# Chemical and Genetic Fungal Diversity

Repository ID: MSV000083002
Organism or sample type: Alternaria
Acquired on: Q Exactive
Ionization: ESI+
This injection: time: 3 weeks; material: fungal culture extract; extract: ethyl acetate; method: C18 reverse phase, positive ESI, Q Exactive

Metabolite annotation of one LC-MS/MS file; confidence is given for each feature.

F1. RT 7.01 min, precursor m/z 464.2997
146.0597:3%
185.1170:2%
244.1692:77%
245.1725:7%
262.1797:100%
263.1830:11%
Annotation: Ion formula C26H42NO6+; adduct and structure open. Another ion of the same compound would help confirm this. Estimated probability 0.96.

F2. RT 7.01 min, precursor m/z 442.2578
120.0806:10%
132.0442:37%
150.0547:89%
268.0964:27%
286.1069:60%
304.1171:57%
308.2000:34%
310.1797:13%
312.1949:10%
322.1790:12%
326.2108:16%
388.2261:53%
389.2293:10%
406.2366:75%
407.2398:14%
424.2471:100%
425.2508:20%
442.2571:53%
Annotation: Ion formula C26H36NO5+; adduct and structure open. Estimated probability 0.98.

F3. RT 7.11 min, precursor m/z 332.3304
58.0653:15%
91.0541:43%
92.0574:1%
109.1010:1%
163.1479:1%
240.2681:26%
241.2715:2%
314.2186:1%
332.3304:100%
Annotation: [M]+ of C23H42N: Benzyl-dimethyl-tetradecylammonium, CCCCCCCCCCCCCC[N+](C)(C)Cc1ccccc1, or an isomer much like it. Class: Benzene and substituted derivatives. Estimated probability 0.96.
Possible structures for C23H42N [M]+ (probability): Benzyl-dimethyl-tetradecylammonium, CCCCCCCCCCCCCC[N+](C)(C)Cc1ccccc1: 0.96 | none of these: 0.04

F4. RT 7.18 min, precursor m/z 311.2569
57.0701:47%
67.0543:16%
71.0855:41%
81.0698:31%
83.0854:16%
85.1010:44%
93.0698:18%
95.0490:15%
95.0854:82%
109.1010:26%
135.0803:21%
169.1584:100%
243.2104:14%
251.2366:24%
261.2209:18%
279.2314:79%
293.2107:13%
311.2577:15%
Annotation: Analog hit: 8-hydroxy-8-(3-octyloxiran-2-yl)octanoic acid | CCCCCCCCC1OC1C(O)CCCCCCC(=O)O | [M+H-H2O]+ | delta +14.0157 | +CH2. (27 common, 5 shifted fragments) That gives C19H35O3+. The formula is firmer than the structure.

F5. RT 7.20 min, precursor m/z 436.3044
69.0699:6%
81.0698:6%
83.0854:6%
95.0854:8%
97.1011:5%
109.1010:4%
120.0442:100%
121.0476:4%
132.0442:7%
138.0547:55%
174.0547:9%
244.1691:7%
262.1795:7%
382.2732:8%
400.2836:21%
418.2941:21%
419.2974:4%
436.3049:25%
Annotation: Ion formula C25H42NO5+; adduct and structure open. Estimated probability 0.97.
